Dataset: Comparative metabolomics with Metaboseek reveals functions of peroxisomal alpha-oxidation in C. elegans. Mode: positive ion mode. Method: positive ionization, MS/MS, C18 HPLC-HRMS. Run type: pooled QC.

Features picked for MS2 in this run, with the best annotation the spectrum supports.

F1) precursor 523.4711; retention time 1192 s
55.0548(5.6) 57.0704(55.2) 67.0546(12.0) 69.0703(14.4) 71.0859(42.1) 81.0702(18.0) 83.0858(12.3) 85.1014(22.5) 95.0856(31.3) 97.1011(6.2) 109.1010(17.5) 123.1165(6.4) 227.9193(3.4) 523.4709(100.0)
Ion C33H63O4+, likely [M+H-H2O]+ of C33H64O5; structure open. Likely class: Glycerolipids. Estimated probability 0.94.
Annotated peaks: 55.0548: C4H7+; 57.0704: C4H9+; 67.0546: C5H7+; 69.0703: C5H9+; 71.0859: C5H11+; 81.0702: C6H9+; 83.0858: C6H11+; 85.1014: C6H13+; 95.0856: C7H11+; 97.1011: C7H13+; 109.1010: C8H13+; 123.1165: C9H15+; 523.4709: precursor

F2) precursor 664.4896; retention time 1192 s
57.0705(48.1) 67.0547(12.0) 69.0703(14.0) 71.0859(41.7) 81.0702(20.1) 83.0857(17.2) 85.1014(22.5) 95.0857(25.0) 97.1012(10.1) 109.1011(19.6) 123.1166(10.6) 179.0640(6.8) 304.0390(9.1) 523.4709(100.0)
Lipid: PE 30:0 (C35H70NO8P, [M+H]+).
Annotated peaks: 57.0705: C4H9+; 67.0547: C5H7+; 69.0703: C5H9+; 71.0859: C5H11+; 81.0702: C6H9+; 83.0857: C6H11+; 85.1014: C6H13+; 95.0857: C7H11+; 97.1012: C7H13+; 109.1011: C8H13+; 123.1166: C9H15+; 523.4709: C33H63O4+ (loss of C2H8NO4P)

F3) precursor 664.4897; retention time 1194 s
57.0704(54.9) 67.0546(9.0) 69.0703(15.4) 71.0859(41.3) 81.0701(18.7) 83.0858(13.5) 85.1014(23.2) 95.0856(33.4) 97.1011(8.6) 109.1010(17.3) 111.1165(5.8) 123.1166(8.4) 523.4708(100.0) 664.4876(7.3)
Level 3: PE 30:0 | C35H70NO8P | [M+H]+.
Annotated peaks: 57.0704: C4H9+; 67.0546: C5H7+; 69.0703: C5H9+; 71.0859: C5H11+; 81.0701: C6H9+; 83.0858: C6H11+; 85.1014: C6H13+; 95.0856: C7H11+; 97.1011: C7H13+; 109.1010: C8H13+; 111.1165: C8H15+; 123.1166: C9H15+; 523.4708: C33H63O4+ (loss of C2H8NO4P); 664.4876: precursor

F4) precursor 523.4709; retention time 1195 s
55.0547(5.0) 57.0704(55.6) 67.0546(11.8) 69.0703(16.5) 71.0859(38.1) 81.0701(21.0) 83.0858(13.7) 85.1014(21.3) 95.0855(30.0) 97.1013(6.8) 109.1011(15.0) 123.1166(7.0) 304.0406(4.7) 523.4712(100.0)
Ion C33H63O4+, likely [M+H-H2O]+ of C33H64O5; structure open. Likely class: Glycerolipids. Estimated probability 0.94.
Annotated peaks: 55.0547: C4H7+; 57.0704: C4H9+; 67.0546: C5H7+; 69.0703: C5H9+; 71.0859: C5H11+; 81.0701: C6H9+; 83.0858: C6H11+; 85.1014: C6H13+; 95.0855: C7H11+; 97.1013: C7H13+; 109.1011: C8H13+; 123.1166: C9H15+; 523.4712: precursor

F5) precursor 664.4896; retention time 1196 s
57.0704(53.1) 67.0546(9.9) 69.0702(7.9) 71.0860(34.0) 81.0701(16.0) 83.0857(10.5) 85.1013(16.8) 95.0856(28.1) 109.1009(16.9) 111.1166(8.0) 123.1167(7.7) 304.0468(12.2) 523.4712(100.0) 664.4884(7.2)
phosphatidylethanolamine; PE 30:0; C35H70NO8P; [M+H]+.
Annotated peaks: 57.0704: C4H9+; 67.0546: C5H7+; 69.0702: C5H9+; 71.0860: C5H11+; 81.0701: C6H9+; 83.0857: C6H11+; 85.1013: C6H13+; 95.0856: C7H11+; 109.1009: C8H13+; 111.1166: C8H15+; 123.1167: C9H15+; 523.4712: C33H63O4+ (loss of C2H8NO4P); 664.4884: precursor

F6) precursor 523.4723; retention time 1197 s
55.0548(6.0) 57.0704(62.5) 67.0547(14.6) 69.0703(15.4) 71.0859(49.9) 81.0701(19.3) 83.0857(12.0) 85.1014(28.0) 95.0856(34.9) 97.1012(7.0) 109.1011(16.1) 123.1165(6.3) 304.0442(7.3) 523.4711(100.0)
Ion C33H63O4+, likely [M+H-H2O]+ of C33H64O5; structure open. Likely class: Glycerolipids. Estimated probability 0.94.
Annotated peaks: 55.0548: C4H7+; 57.0704: C4H9+; 67.0547: C5H7+; 69.0703: C5H9+; 71.0859: C5H11+; 81.0701: C6H9+; 83.0857: C6H11+; 85.1014: C6H13+; 95.0856: C7H11+; 97.1012: C7H13+; 109.1011: C8H13+; 123.1165: C9H15+; 523.4711: precursor

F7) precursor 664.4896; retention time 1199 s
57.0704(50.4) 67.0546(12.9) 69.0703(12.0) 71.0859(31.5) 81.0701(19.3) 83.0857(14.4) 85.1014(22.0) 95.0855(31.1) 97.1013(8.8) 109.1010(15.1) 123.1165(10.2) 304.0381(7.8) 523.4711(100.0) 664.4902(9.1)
[M+H]+ of PE 30:0, C35H70NO8P (rule-based lipid annotation). Only the total of carbons and double bonds is known.
Annotated peaks: 57.0704: C4H9+; 67.0546: C5H7+; 69.0703: C5H9+; 71.0859: C5H11+; 81.0701: C6H9+; 83.0857: C6H11+; 85.1014: C6H13+; 95.0855: C7H11+; 97.1013: C7H13+; 109.1010: C8H13+; 123.1165: C9H15+; 523.4711: C33H63O4+ (loss of C2H8NO4P); 664.4902: precursor

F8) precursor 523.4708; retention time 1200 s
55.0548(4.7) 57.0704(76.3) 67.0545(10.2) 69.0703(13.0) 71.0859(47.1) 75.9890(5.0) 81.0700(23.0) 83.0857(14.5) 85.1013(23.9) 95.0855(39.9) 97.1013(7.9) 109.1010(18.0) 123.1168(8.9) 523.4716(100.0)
Ion C33H63O4+, likely [M+H-H2O]+ of C33H64O5; structure open. Likely class: Glycerolipids. Estimated probability 0.94.
Annotated peaks: 55.0548: C4H7+; 57.0704: C4H9+; 67.0545: C5H7+; 69.0703: C5H9+; 71.0859: C5H11+; 81.0700: C6H9+; 83.0857: C6H11+; 85.1013: C6H13+; 95.0855: C7H11+; 97.1013: C7H13+; 109.1010: C8H13+; 123.1168: C9H15+; 523.4716: precursor

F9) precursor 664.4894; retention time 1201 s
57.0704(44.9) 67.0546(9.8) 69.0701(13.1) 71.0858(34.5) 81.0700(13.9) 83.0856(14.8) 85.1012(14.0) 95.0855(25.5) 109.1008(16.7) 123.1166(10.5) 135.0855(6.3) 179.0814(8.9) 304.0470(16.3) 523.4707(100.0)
Fragments are those of a phosphatidylethanolamine. Mass fits PE 30:0, C35H70NO8P, as [M+H]+.
Annotated peaks: 57.0704: C4H9+; 67.0546: C5H7+; 69.0701: C5H9+; 71.0858: C5H11+; 81.0700: C6H9+; 83.0856: C6H11+; 85.1012: C6H13+; 95.0855: C7H11+; 109.1008: C8H13+; 123.1166: C9H15+; 523.4707: C33H63O4+ (loss of C2H8NO4P)

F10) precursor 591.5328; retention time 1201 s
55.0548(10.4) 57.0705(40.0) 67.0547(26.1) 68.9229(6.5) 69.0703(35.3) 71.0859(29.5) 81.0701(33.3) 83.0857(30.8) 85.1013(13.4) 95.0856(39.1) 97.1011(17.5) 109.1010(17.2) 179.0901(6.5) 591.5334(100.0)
Ion C38H71O4+, likely [M+H-H2O]+ of C38H72O5; structure open. Likely class: Glycerolipids. Estimated probability 0.93.
Annotated peaks: 55.0548: C4H7+; 57.0705: C4H9+; 67.0547: C5H7+; 69.0703: C5H9+; 71.0859: C5H11+; 81.0701: C6H9+; 83.0857: C6H11+; 85.1013: C6H13+; 95.0856: C7H11+; 97.1011: C7H13+; 109.1010: C8H13+; 591.5334: precursor

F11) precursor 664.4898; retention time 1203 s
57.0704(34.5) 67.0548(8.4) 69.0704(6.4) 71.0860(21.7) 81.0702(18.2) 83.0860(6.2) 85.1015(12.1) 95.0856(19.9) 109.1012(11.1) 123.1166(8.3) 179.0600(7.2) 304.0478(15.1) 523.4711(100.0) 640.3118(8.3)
Level 3: PE 30:0 | C35H70NO8P | [M+H]+.
Annotated peaks: 57.0704: C4H9+; 67.0548: C5H7+; 69.0704: C5H9+; 71.0860: C5H11+; 81.0702: C6H9+; 83.0860: C6H11+; 85.1015: C6H13+; 95.0856: C7H11+; 109.1012: C8H13+; 123.1166: C9H15+; 523.4711: C33H63O4+ (loss of C2H8NO4P)

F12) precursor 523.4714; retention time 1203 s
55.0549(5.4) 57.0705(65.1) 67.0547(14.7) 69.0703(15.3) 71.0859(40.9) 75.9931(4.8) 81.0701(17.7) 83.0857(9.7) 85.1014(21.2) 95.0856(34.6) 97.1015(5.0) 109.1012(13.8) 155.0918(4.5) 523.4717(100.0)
Ion C33H63O4+, likely [M+H-H2O]+ of C33H64O5; structure open. Likely class: Glycerolipids. Estimated probability 0.92.
Annotated peaks: 55.0549: C4H7+; 57.0705: C4H9+; 67.0547: C5H7+; 69.0703: C5H9+; 71.0859: C5H11+; 81.0701: C6H9+; 83.0857: C6H11+; 85.1014: C6H13+; 95.0856: C7H11+; 97.1015: C7H13+; 109.1012: C8H13+; 523.4717: precursor

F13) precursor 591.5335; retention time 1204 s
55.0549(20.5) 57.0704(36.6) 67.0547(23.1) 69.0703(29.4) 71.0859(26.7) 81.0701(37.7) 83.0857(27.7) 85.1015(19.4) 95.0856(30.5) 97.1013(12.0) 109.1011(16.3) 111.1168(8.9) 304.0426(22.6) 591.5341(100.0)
Ion C38H71O4+, likely [M+H-H2O]+ of C38H72O5; structure open. Likely class: Glycerolipids. Estimated probability 0.91.
Annotated peaks: 55.0549: C4H7+; 57.0704: C4H9+; 67.0547: C5H7+; 69.0703: C5H9+; 71.0859: C5H11+; 81.0701: C6H9+; 83.0857: C6H11+; 85.1015: C6H13+; 95.0856: C7H11+; 97.1013: C7H13+; 109.1011: C8H13+; 111.1168: C8H15+; 591.5341: precursor

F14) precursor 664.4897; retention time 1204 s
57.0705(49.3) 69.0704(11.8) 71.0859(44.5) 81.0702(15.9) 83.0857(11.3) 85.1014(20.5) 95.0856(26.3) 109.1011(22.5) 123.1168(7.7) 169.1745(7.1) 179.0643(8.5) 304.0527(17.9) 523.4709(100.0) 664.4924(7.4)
Lipid: PE 30:0 (C35H70NO8P, [M+H]+).
Annotated peaks: 57.0705: C4H9+; 69.0704: C5H9+; 71.0859: C5H11+; 81.0702: C6H9+; 83.0857: C6H11+; 85.1014: C6H13+; 95.0856: C7H11+; 109.1011: C8H13+; 123.1168: C9H15+; 523.4709: C33H63O4+ (loss of C2H8NO4P); 664.4924: precursor

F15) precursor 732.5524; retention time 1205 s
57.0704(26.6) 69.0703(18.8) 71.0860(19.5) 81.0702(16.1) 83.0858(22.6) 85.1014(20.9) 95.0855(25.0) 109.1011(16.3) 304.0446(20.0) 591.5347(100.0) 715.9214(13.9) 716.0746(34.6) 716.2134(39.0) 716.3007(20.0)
[M+H]+ of PE 35:1, C40H78NO8P (rule-based lipid annotation).
Annotated peaks: 57.0704: C4H9+; 69.0703: C5H9+; 71.0860: C5H11+; 81.0702: C6H9+; 83.0858: C6H11+; 85.1014: C6H13+; 95.0855: C7H11+; 109.1011: C8H13+; 591.5347: C38H71O4+ (loss of C2H8NO4P)

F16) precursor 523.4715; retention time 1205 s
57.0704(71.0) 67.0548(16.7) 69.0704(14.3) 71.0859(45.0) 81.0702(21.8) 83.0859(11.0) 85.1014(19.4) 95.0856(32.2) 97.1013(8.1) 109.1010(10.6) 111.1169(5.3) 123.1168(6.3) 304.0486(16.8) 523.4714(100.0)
Ion C33H63O4+, likely [M+H-H2O]+ of C33H64O5; structure open. Likely class: Glycerolipids. Estimated probability 0.92.
Annotated peaks: 57.0704: C4H9+; 67.0548: C5H7+; 69.0704: C5H9+; 71.0859: C5H11+; 81.0702: C6H9+; 83.0859: C6H11+; 85.1014: C6H13+; 95.0856: C7H11+; 97.1013: C7H13+; 109.1010: C8H13+; 111.1169: C8H15+; 123.1168: C9H15+; 523.4714: precursor

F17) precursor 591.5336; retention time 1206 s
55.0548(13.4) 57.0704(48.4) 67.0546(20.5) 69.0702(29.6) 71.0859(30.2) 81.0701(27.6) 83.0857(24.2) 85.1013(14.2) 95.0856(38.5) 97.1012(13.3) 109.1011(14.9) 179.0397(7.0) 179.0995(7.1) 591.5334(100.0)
Ion C38H71O4+, likely [M+H-H2O]+ of C38H72O5; structure open. Estimated probability 0.93.
Annotated peaks: 55.0548: C4H7+; 57.0704: C4H9+; 67.0546: C5H7+; 69.0702: C5H9+; 71.0859: C5H11+; 81.0701: C6H9+; 83.0857: C6H11+; 85.1013: C6H13+; 95.0856: C7H11+; 97.1012: C7H13+; 109.1011: C8H13+; 591.5334: precursor

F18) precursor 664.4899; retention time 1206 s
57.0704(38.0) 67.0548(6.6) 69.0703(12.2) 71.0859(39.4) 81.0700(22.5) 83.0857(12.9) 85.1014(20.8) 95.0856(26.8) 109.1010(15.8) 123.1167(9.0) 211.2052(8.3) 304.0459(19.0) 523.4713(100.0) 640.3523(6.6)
Level 3: PE 30:0 | C35H70NO8P | [M+H]+. Sum composition; the individual chains are not resolved.
Annotated peaks: 57.0704: C4H9+; 67.0548: C5H7+; 69.0703: C5H9+; 71.0859: C5H11+; 81.0700: C6H9+; 83.0857: C6H11+; 85.1014: C6H13+; 95.0856: C7H11+; 109.1010: C8H13+; 123.1167: C9H15+; 211.2052: C14H27O+; 523.4713: C33H63O4+ (loss of C2H8NO4P)

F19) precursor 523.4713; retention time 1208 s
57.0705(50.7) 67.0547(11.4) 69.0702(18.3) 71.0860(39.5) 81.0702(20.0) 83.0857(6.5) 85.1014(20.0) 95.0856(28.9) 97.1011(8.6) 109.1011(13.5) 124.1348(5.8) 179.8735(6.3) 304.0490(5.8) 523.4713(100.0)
Ion C33H63O4+, likely [M+H-H2O]+ of C33H64O5; structure open. Likely class: Glycerolipids. Estimated probability 0.92.
Annotated peaks: 57.0705: C4H9+; 67.0547: C5H7+; 69.0702: C5H9+; 71.0860: C5H11+; 81.0702: C6H9+; 83.0857: C6H11+; 85.1014: C6H13+; 95.0856: C7H11+; 97.1011: C7H13+; 109.1011: C8H13+; 523.4713: precursor

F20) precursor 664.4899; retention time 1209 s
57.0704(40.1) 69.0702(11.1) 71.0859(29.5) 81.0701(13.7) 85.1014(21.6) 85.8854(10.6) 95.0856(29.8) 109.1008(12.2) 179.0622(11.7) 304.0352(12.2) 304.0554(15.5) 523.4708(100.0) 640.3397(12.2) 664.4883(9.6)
Fragments are those of a phosphatidylethanolamine. Mass fits PE 30:0, C35H70NO8P, as [M+H]+.
Annotated peaks: 57.0704: C4H9+; 69.0702: C5H9+; 71.0859: C5H11+; 81.0701: C6H9+; 85.1014: C6H13+; 95.0856: C7H11+; 109.1008: C8H13+; 523.4708: C33H63O4+ (loss of C2H8NO4P); 664.4883: precursor

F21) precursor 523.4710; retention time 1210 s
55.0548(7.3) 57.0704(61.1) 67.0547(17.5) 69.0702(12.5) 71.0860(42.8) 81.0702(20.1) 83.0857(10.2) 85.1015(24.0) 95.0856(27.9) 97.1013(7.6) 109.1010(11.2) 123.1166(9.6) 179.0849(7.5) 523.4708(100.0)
Ion C33H63O4+, likely [M+H-H2O]+ of C33H64O5; structure open. Likely class: Glycerolipids. Estimated probability 0.92.
Annotated peaks: 55.0548: C4H7+; 57.0704: C4H9+; 67.0547: C5H7+; 69.0702: C5H9+; 71.0860: C5H11+; 81.0702: C6H9+; 83.0857: C6H11+; 85.1015: C6H13+; 95.0856: C7H11+; 97.1013: C7H13+; 109.1010: C8H13+; 123.1166: C9H15+; 523.4708: precursor

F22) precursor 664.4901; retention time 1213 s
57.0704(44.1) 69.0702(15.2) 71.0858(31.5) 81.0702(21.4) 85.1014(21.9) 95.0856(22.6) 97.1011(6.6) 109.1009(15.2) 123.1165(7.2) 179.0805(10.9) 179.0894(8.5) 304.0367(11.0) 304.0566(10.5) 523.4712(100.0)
[M+H]+ of PE 30:0, C35H70NO8P (rule-based lipid annotation).
Annotated peaks: 57.0704: C4H9+; 69.0702: C5H9+; 71.0858: C5H11+; 81.0702: C6H9+; 85.1014: C6H13+; 95.0856: C7H11+; 97.1011: C7H13+; 109.1009: C8H13+; 123.1165: C9H15+; 523.4712: C33H63O4+ (loss of C2H8NO4P)

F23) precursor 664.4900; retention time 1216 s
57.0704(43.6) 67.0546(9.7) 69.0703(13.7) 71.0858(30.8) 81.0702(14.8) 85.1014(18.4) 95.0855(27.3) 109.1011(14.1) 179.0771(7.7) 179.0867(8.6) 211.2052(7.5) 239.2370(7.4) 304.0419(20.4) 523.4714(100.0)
Fragments are those of a phosphatidylethanolamine. Mass fits PE 30:0, C35H70NO8P, as [M+H]+.
Annotated peaks: 57.0704: C4H9+; 67.0546: C5H7+; 69.0703: C5H9+; 71.0858: C5H11+; 81.0702: C6H9+; 85.1014: C6H13+; 95.0855: C7H11+; 109.1011: C8H13+; 211.2052: C14H27O+; 239.2370: C16H31O+; 523.4714: C33H63O4+ (loss of C2H8NO4P)

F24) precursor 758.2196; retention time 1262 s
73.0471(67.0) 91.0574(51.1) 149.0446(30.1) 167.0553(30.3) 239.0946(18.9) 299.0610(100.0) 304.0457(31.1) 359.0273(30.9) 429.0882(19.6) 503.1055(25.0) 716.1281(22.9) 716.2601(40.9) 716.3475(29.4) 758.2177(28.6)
No annotation.

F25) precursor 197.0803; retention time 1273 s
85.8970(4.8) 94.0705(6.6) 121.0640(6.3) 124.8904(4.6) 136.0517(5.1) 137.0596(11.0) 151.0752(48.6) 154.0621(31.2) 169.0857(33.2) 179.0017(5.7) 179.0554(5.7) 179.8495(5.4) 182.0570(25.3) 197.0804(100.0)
Ion C10H13O4+, likely [M+H]+ of C10H12O4; structure open. Estimated probability 0.93.
Annotated peaks: 121.0640: C8H9O+ (loss of C2H4O3); 136.0517: C8H8O2+•; 137.0596: C8H9O2+ (loss of C2H4O2); 151.0752: C9H11O2+ (loss of CH2O2); 154.0621: C8H10O3+•; 169.0857: C9H13O3+ (loss of CO); 182.0570: C9H10O4+•; 197.0804: precursor
Possible structures for C10H12O4 [M+H]+ (probability): 2,6-dimethoxy-3,5-dimethylcyclohexa-2,5-diene-1,4-dione, COC1=C(C)C(=O)C(C)=C(OC)C1=O, p=0.07; Aurantiogliocladin, COC1=C(OC)C(=O)C(C)=C(C)C1=O, p=0.05; 4,5-dimethoxy-3,6-dimethylcyclohexa-3,5-diene-1,2-dione, COC1=C(C)C(=O)C(=O)C(C)=C1OC, p=0.04; other, p=0.84

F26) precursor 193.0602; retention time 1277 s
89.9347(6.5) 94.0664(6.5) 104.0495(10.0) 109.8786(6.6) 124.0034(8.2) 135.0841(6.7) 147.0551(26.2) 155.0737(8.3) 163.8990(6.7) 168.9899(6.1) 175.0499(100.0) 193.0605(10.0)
Ion C9H9N2O3+, likely [M+H]+ of C9H8N2O3; structure open. Estimated probability 0.95.
Annotated peaks: 104.0495: C7H6N+ (loss of C2H3NO3); 147.0551: C8H7N2O+ (loss of CH2O2); 175.0499: C9H7N2O2+ (loss of H2O); 193.0605: precursor

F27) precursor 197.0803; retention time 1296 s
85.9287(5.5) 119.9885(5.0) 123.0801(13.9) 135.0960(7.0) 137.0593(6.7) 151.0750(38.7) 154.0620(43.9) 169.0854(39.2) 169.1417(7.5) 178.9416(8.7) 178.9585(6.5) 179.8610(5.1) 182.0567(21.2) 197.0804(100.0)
Ion C10H13O4+, likely [M+H]+ of C10H12O4; structure open. Estimated probability 0.93.
Annotated peaks: 123.0801: C8H11O+ (loss of C2H2O3); 137.0593: C8H9O2+ (loss of C2H4O2); 151.0750: C9H11O2+ (loss of CH2O2); 154.0620: C8H10O3+•; 169.0854: C9H13O3+ (loss of CO); 182.0567: C9H10O4+•; 197.0804: precursor
Possible structures for C10H12O4 [M+H]+ (probability): 2,6-dimethoxy-3,5-dimethylcyclohexa-2,5-diene-1,4-dione, COC1=C(C)C(=O)C(C)=C(OC)C1=O, p=0.07; Aurantiogliocladin, COC1=C(OC)C(=O)C(C)=C(C)C1=O, p=0.05; 4,5-dimethoxy-3,6-dimethylcyclohexa-3,5-diene-1,2-dione, COC1=C(C)C(=O)C(=O)C(C)=C1OC, p=0.04; other, p=0.84

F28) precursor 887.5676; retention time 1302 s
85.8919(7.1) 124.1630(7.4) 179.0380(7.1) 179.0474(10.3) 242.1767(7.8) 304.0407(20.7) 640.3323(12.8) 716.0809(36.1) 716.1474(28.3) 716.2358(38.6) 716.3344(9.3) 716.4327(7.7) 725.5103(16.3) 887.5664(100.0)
No confident match or formula.

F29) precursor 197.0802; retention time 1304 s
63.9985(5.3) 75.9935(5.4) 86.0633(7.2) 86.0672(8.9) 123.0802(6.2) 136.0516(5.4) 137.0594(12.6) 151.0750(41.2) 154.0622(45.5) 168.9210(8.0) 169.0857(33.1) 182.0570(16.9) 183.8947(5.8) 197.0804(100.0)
Composition C10H13O4+; not identified further. Estimated probability 1.00.
Annotated peaks: 123.0802: C8H11O+ (loss of C2H2O3); 136.0516: C8H8O2+•; 137.0594: C8H9O2+ (loss of C2H4O2); 151.0750: C9H11O2+ (loss of CH2O2); 154.0622: C8H10O3+•; 169.0857: C9H13O3+ (loss of CO); 182.0570: C9H10O4+•; 197.0804: precursor

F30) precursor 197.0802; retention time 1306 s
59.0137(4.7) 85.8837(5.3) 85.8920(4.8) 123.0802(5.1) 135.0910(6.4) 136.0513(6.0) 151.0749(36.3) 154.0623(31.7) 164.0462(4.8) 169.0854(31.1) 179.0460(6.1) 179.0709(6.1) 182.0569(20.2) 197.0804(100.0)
Composition C10H13O4+; not identified further. Estimated probability 1.00.
Annotated peaks: 123.0802: C8H11O+ (loss of C2H2O3); 136.0513: C8H8O2+•; 151.0749: C9H11O2+ (loss of CH2O2); 154.0623: C8H10O3+•; 164.0462: C9H8O3+•; 169.0854: C9H13O3+ (loss of CO); 182.0569: C9H10O4+•; 197.0804: precursor
